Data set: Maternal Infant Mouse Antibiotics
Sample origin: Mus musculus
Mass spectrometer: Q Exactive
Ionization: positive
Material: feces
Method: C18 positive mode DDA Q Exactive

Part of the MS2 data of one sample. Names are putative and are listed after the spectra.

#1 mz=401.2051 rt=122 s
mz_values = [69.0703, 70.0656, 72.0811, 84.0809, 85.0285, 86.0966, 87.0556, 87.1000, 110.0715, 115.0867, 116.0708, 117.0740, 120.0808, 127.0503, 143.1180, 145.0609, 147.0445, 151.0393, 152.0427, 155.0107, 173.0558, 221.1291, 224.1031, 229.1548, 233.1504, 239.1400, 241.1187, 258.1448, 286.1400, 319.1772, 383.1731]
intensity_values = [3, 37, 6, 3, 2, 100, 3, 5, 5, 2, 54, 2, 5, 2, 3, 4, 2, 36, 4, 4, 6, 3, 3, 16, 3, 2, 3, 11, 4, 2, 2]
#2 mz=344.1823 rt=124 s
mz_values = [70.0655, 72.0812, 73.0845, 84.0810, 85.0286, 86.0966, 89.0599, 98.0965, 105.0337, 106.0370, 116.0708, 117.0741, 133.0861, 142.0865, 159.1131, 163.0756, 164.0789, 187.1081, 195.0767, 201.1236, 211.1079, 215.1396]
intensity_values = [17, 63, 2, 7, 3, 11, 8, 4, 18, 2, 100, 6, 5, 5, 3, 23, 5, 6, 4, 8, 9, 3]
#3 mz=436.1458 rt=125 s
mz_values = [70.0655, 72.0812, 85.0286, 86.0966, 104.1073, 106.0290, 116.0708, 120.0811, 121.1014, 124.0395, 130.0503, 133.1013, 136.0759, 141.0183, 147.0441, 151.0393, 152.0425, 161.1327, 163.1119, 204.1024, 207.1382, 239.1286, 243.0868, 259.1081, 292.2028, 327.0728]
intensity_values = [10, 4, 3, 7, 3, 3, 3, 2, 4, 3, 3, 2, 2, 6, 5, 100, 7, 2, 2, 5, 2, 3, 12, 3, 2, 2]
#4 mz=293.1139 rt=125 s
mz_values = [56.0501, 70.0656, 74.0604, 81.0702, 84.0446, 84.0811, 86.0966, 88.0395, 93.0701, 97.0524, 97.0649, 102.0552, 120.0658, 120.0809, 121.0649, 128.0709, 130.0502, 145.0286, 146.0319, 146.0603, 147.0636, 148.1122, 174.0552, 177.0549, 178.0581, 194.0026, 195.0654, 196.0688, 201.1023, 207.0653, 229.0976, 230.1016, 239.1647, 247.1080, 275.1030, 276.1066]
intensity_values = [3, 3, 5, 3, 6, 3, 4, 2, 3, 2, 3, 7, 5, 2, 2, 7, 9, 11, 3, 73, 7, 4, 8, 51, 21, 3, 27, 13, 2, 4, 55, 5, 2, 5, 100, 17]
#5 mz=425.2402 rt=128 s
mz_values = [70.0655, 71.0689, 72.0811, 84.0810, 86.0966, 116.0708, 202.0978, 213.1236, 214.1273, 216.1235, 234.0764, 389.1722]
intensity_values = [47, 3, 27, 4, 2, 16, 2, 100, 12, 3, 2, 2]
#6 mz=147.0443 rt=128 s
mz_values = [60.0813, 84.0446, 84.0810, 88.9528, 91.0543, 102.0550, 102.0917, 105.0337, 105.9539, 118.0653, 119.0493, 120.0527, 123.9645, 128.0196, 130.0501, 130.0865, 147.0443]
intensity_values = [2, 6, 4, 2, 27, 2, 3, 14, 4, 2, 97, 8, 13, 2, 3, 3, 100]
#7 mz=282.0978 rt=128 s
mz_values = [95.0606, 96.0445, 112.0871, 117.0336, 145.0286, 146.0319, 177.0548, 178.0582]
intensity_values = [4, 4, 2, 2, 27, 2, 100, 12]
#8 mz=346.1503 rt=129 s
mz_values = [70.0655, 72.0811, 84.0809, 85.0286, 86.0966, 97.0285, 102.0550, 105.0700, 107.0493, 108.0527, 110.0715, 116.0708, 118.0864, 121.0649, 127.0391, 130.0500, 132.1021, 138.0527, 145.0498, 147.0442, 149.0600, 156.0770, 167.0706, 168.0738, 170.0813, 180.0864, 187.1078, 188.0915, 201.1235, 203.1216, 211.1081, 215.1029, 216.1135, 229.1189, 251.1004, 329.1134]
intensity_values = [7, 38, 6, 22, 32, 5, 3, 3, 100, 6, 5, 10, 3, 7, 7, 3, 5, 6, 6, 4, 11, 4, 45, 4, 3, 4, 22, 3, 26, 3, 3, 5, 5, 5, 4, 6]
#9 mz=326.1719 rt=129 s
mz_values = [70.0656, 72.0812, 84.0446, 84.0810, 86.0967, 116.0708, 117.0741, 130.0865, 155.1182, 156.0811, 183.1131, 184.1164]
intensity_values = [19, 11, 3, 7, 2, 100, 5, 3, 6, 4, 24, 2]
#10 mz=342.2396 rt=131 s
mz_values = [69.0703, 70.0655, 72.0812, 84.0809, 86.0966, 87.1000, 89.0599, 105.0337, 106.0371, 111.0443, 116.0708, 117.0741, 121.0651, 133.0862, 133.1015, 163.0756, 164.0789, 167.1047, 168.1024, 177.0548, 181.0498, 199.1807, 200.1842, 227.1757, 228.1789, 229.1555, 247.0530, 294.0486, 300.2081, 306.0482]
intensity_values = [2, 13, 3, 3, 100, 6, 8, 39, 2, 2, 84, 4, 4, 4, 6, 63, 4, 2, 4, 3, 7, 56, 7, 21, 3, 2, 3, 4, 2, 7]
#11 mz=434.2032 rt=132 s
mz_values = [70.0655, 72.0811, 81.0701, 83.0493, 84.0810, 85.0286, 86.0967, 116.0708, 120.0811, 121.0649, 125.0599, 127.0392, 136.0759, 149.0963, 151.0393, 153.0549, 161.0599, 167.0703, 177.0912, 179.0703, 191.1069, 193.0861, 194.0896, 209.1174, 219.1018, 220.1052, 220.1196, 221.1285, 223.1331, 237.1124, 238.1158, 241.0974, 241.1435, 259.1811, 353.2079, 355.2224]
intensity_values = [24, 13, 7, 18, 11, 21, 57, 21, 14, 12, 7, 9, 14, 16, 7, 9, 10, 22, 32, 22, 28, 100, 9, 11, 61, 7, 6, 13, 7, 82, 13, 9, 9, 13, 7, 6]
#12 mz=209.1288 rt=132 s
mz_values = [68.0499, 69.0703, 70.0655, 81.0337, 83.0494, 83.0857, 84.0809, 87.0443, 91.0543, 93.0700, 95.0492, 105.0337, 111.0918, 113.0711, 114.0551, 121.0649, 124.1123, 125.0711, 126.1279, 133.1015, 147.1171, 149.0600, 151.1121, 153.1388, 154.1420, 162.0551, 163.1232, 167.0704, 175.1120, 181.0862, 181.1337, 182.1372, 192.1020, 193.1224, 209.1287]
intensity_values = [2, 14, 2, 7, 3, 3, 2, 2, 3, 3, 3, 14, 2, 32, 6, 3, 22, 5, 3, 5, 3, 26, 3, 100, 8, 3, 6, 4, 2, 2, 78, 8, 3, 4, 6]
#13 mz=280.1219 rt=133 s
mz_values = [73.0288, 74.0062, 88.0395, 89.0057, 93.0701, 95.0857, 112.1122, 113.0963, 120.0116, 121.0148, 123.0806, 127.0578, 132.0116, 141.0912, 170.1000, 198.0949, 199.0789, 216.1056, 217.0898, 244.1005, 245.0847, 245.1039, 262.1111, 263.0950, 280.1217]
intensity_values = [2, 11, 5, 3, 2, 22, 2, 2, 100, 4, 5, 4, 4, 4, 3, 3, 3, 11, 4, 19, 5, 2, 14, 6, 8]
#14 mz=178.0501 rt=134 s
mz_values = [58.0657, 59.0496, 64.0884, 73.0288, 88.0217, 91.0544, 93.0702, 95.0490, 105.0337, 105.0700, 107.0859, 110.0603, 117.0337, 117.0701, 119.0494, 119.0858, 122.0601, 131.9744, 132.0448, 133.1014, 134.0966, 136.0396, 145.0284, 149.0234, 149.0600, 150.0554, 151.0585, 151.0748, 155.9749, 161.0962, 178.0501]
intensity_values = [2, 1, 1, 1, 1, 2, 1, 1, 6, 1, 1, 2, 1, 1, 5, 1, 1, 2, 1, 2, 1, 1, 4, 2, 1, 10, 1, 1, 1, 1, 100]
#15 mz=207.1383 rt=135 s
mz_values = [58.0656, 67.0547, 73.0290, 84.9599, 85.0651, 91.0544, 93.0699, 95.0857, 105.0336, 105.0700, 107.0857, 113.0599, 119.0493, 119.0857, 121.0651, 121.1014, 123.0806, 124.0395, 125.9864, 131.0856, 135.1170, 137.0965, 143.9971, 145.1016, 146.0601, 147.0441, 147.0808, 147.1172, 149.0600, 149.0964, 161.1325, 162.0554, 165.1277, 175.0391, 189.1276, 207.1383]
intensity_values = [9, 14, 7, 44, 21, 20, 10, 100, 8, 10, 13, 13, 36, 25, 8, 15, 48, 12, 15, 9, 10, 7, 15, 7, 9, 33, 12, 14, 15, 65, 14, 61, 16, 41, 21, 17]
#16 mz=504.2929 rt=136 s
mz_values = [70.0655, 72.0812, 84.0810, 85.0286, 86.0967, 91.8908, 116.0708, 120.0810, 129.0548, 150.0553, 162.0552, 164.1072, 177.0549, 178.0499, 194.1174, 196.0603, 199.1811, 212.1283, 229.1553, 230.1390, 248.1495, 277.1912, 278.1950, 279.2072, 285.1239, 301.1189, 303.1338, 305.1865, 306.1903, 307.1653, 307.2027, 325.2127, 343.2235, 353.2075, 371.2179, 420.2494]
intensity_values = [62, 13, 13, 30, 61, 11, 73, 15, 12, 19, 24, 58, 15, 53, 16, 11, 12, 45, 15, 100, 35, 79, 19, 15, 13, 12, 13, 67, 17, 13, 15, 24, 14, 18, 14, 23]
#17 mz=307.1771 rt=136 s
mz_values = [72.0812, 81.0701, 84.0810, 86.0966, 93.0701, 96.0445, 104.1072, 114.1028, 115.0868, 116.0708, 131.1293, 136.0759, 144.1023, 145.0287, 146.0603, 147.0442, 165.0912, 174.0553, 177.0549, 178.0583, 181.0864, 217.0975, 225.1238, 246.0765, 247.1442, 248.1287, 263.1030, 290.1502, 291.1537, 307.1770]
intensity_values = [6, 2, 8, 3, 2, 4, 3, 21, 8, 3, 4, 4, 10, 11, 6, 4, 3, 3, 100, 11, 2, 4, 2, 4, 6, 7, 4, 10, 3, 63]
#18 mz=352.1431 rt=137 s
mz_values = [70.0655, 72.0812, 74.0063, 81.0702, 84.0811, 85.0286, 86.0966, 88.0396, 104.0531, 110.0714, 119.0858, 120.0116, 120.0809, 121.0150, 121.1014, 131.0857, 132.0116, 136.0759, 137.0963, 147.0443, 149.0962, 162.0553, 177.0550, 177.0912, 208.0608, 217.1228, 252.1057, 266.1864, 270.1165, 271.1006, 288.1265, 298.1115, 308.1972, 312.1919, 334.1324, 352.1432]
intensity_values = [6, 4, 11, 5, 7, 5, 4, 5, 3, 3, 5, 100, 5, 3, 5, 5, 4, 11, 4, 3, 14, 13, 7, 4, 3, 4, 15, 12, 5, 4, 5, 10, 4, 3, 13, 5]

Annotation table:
1 (401.2051): Ion C17H29N4O7+, likely [M+H]+ of C17H28N4O7; structure open.
Assigned peaks: 286.1400 = C12H20N3O5+; 258.1448 = C11H20N3O4+; 229.1548 = C11H21N2O3+; 173.0558 = C6H9N2O4+; 151.0393 = C8H7O3+; 145.0609 = C5H9N2O3+; 120.0808 = C8H10N+; 116.0708 = C5H10NO2+; 110.0715 = C5H8N3+; 86.0966 = C5H12N+; 72.0811 = C4H10N+; 70.0656 = C4H8N+
2 (344.1823): Ion C15H26N3O6+, likely [M+H]+ of C15H25N3O6; structure open. Likely class: Carboxylic acids and derivatives.
Assigned peaks: 211.1079 = C10H15N2O3+; 201.1236 = C9H17N2O3+; 187.1081 = C8H15N2O3+; 163.0756 = C10H11O2+; 142.0865 = C7H12NO2+; 133.0861 = C6H13O3+; 116.0708 = C5H10NO2+; 105.0337 = C7H5O+; 89.0599 = C4H9O2+; 86.0966 = C5H12N+; 84.0810 = C5H10N+; 72.0812 = C4H10N+; 70.0655 = C4H8N+
Structure candidates for C15H25N3O6 [M+H]+, most likely first: Glu-Val-Pro, CC(C)C(NC(=O)C(N)CCC(=O)O)C(=O)N1CCCC1C(=O)O: 13%; something else: 87%
3 (436.1458): Tentative composition C17H26NO12+.
Assigned peaks: 243.0868 = C11H15O6+; 204.1024 = C12H14NO2+; 151.0393 = C8H7O3+; 147.0441 = C9H7O2+; 141.0183 = C6H5O4+; 121.1014 = C9H13+
4 (293.1139): Ion C14H17N2O5+, likely [M+H]+ of C14H16N2O5; structure open. Likely class: Carboxylic acids and derivatives.
Assigned peaks: 275.1030 = C14H15N2O4+ (H2O lost); 247.1080 = C13H15N2O3+ (CH2O2 lost); 229.0976 = C13H13N2O2+ (CH2O2 + H2O lost); 195.0654 = C10H11O4+ (C4H6N2O lost); 177.0549 = C10H9O3+; 174.0552 = C10H8NO2+; 146.0603 = C9H8NO+; 145.0286 = C9H5O2+; 130.0502 = C5H8NO3+; 128.0709 = C6H10NO2+; 120.0658 = C4H10NO3+; 102.0552 = C4H8NO2+; 84.0446 = C4H6NO+; 74.0604 = C3H8NO+
Structure candidates for C14H16N2O5 [M+H]+, most likely first: CC(O)C(NC(=O)Cc1c[nH]c2cc(O)ccc12)C(=O)O (in silico): 6%; CC(O)C(NC(=O)Cc1c[nH]c2ccc(O)cc12)C(=O)O (in silico): 6%; CC(O)C(NC(=O)C1CC(O)=Nc2ccccc21)C(=O)O (in silico): 3%; something else: 85%
5 (425.2402): Composition C20H33N4O6+; not identified further. Likely class: Polypeptides.
Assigned peaks: 213.1236 = C10H17N2O3+; 116.0708 = C5H10NO2+; 72.0811 = C4H10N+; 70.0655 = C4H8N+
6 (147.0443): Composition C9H7O2+; not identified further. Possibly formed in the source.
Assigned peaks: 147.0443 = C9H7O2+ precursor; 119.0493 = C8H7O+ (CO lost); 105.0337 = C7H5O+ (C2H2O lost); 91.0543 = C7H7+ (C2O2 lost)
7 (282.0978): Composition C13H16NO6+; not identified further.
Assigned peaks: 177.0548 = C10H9O3+; 145.0286 = C9H5O2+; 96.0445 = C5H6NO+
8 (346.1503): Composition C15H24NO8+; not identified further.
Assigned peaks: 180.0864 = C6H14NO5+; 167.0706 = C9H11O3+; 149.0600 = C9H9O2+; 147.0442 = C9H7O2+; 145.0498 = C6H9O4+; 127.0391 = C6H7O3+; 121.0649 = C8H9O+; 107.0493 = C7H7O+; 97.0285 = C5H5O2+; 85.0286 = C4H5O2+
9 (326.1719): Composition C15H24N3O5+; not identified further. Likely class: Carboxylic acids and derivatives.
Assigned peaks: 183.1131 = C9H15N2O2+; 156.0811 = C11H10N+; 155.1182 = C8H15N2O+; 116.0708 = C5H10NO2+; 84.0810 = C5H10N+; 72.0812 = C4H10N+; 70.0656 = C4H8N+
Structure candidates, most likely first: Glu-Val-Pro, CC(C)C(NC(=O)C(N)CCC(=O)O)C(=O)N1CCCC1C(=O)O as [M+H-H2O]+: 10%; CC(C)C(NC(=O)C1CCC(=O)N1)C(=O)N1CCCC1C(=O)O as [M+H]+ (in silico): 7%; something else: 83%
10 (342.2396): Composition C17H32N3O4+; not identified further. Possibly formed in the source.
Assigned peaks: 227.1757 = C12H23N2O2+; 199.1807 = C11H23N2O+; 181.0498 = C9H9O4+; 163.0756 = C10H11O2+; 133.1015 = C10H13+; 116.0708 = C5H10NO2+; 105.0337 = C7H5O+; 86.0966 = C5H12N+; 70.0655 = C4H8N+
11 (434.2032): Composition C19H32NO10+; not identified further.
Assigned peaks: 241.1435 = C13H21O4+; 237.1124 = C13H17O4+; 223.1331 = C13H19O3+; 219.1018 = C13H15O3+; 209.1174 = C12H17O3+; 193.0861 = C11H13O3+; 191.1069 = C12H15O2+; 179.0703 = C10H11O3+; 177.0912 = C11H13O2+; 167.0703 = C9H11O3+; 161.0599 = C10H9O2+; 153.0549 = C8H9O3+; 151.0393 = C8H7O3+; 149.0963 = C10H13O+; 127.0392 = C6H7O3+; 125.0599 = C7H9O2+; 121.0649 = C8H9O+; 85.0286 = C4H5O2+; 83.0493 = C5H7O+; 81.0701 = C6H9+
12 (209.1288): Composition C11H17N2O2+; not identified further.
Assigned peaks: 209.1287 = C11H17N2O2+ precursor; 181.1337 = C10H17N2O+ (CO lost); 163.1232 = C10H15N2+ (CH2O2 lost); 153.1388 = C9H17N2+ (C2O2 lost); 149.0600 = C9H9O2+ (C2H8N2 lost); 133.1015 = C10H13+ (CH4N2O2 lost); 125.0711 = C6H9N2O+ (C5H8O lost); 124.1123 = C8H14N+ (C3H3NO2 lost); 114.0551 = C5H8NO2+ (C6H9N lost); 113.0711 = C5H9N2O+ (C6H8O lost); 105.0337 = C7H5O+; 81.0337 = C5H5O+; 69.0703 = C5H9+
13 (280.1219): Ion C11H22NO5S+, likely [M+H]+ of C11H21NO5S; structure open. Likely class: Carboxylic acids and derivatives.
Assigned peaks: 280.1217 = C11H22NO5S+ precursor; 263.0950 = C11H19O5S+ (NH3 lost); 262.1111 = C11H20NO4S+ (H2O lost); 245.0847 = C11H17O4S+ (H2O + NH3 lost); 244.1005 = C11H18NO3S+ (2 H2O lost); 216.1056 = C10H18NO2S+ (CH2O2 + H2O lost); 123.0806 = C8H11O+; 120.0116 = C3H6NO2S+; 95.0857 = C7H11+; 88.0395 = C3H6NO2+; 74.0062 = C2H4NS+
Structure candidates for C11H21NO5S [M+H]+, most likely first: CCCCCC(O)C(SCC(N)C(=O)O)C(=O)O (in silico): 15%; something else: 85%
14 (178.0501): Composition C9H8NO3+; not identified further.
Assigned peaks: 178.0501 = C9H8NO3+ precursor; 150.0554 = C8H8NO2+ (CO lost); 149.0234 = C8H5O3+ (CH3N lost); 136.0396 = C7H6NO2+ (C2H2O lost); 132.0448 = C8H6NO+ (CH2O2 lost); 122.0601 = C7H8NO+ (C2O2 lost); 119.0494 = C8H7O+ (CHNO2 lost); 117.0337 = C8H5O+ (CH3NO2 lost); 105.0337 = C7H5O+ (C2H3NO2 lost); 95.0490 = C6H7O+ (C3HNO2 lost); 91.0544 = C7H7+ (C2HNO3 lost); 73.0288 = C3H5O2+
15 (207.1383): Composition C13H19O2+; not identified further.
Assigned peaks: 207.1383 = C13H19O2+ precursor; 189.1276 = C13H17O+ (H2O lost); 165.1277 = C11H17O+ (C2H2O lost); 161.1325 = C12H17+ (CH2O2 lost); 149.0964 = C10H13O+ (C3H6O lost); 149.0600 = C9H9O2+ (C4H10 lost); 147.1172 = C11H15+ (C2H4O2 lost); 147.0808 = C10H11O+ (C3H8O lost); 145.1016 = C11H13+ (C2H6O2 lost); 137.0965 = C9H13O+ (C4H6O lost); 135.1170 = C10H15+ (C3H4O2 lost); 131.0856 = C10H11+ (C3H8O2 lost); 123.0806 = C8H11O+ (C5H8O lost); 121.1014 = C9H13+ (C4H6O2 lost); 121.0651 = C8H9O+ (C5H10O lost); 119.0857 = C9H11+ (C4H8O2 lost); 119.0493 = C8H7O+ (C5H12O lost); 113.0599 = C6H9O2+ (C7H10 lost); 107.0857 = C8H11+; 105.0700 = C8H9+; 105.0336 = C7H5O+; 95.0857 = C7H11+; 93.0699 = C7H9+; 91.0544 = C7H7+; 85.0651 = C5H9O+; 73.0290 = C3H5O2+; 67.0547 = C5H7+
16 (504.2929): Ion C23H42N3O9+, likely [M+H]+ of C23H41N3O9; structure open. Likely class: Carboxylic acids and derivatives.
Assigned peaks: 420.2494 = C22H34N3O5+ (CH8O4 lost); 371.2179 = C18H31N2O6+; 353.2075 = C18H29N2O5+; 343.2235 = C17H31N2O5+; 325.2127 = C17H29N2O4+; 307.2027 = C17H27N2O3+; 279.2072 = C16H27N2O2+; 277.1912 = C16H25N2O2+; 248.1495 = C11H22NO5+; 230.1390 = C11H20NO4+; 229.1553 = C11H21N2O3+; 212.1283 = C11H18NO3+; 199.1811 = C11H23N2O+; 196.0603 = C9H10NO4+; 194.1174 = C11H16NO2+; 178.0499 = C9H8NO3+; 177.0549 = C10H9O3+; 164.1072 = C10H14NO+; 162.0552 = C9H8NO2+; 150.0553 = C8H8NO2+; 129.0548 = C6H9O3+; 120.0810 = C8H10N+; 116.0708 = C5H10NO2+; 86.0967 = C5H12N+; 85.0286 = C4H5O2+; 84.0810 = C5H10N+; 72.0812 = C4H10N+; 70.0655 = C4H8N+
17 (307.1771): Composition C15H23N4O3+; not identified further. Likely class: Cinnamic acids and derivatives.
Assigned peaks: 307.1770 = C15H23N4O3+ precursor; 290.1502 = C15H20N3O3+ (NH3 lost); 248.1287 = C14H18NO3+ (CH5N3 lost); 247.1442 = C14H19N2O2+ (CH4N2O lost); 217.0975 = C12H13N2O2+ (C3H10N2O lost); 177.0549 = C10H9O3+; 146.0603 = C9H8NO+; 145.0287 = C9H5O2+; 144.1023 = C7H14NO2+; 131.1293 = C5H15N4+; 115.0868 = C5H11N2O+; 114.1028 = C5H12N3+; 84.0810 = C5H10N+; 72.0812 = C4H10N+
18 (352.1431): Ion C14H26NO7S+, likely [M+H]+ of C14H25NO7S; structure open.
Assigned peaks: 352.1432 = C14H26NO7S+ precursor; 334.1324 = C14H24NO6S+ (H2O lost); 298.1115 = C14H20NO4S+ (3 H2O lost); 288.1265 = C13H22NO4S+ (CH2O2 + H2O lost); 271.1006 = C13H19O4S+ (CH7NO3 lost); 270.1165 = C13H20NO3S+ (CH6O4 lost); 252.1057 = C13H18NO2S+; 177.0912 = C11H13O2+; 177.0550 = C10H9O3+; 162.0553 = C9H8NO2+; 149.0962 = C10H13O+; 136.0759 = C8H10NO+; 131.0857 = C10H11+; 121.1014 = C9H13+; 120.0809 = C8H10N+; 120.0116 = C3H6NO2S+; 119.0858 = C9H11+; 88.0396 = C3H6NO2+; 86.0966 = C5H12N+; 85.0286 = C4H5O2+; 84.0811 = C5H10N+; 81.0702 = C6H9+; 74.0063 = C2H4NS+; 70.0655 = C4H8N+
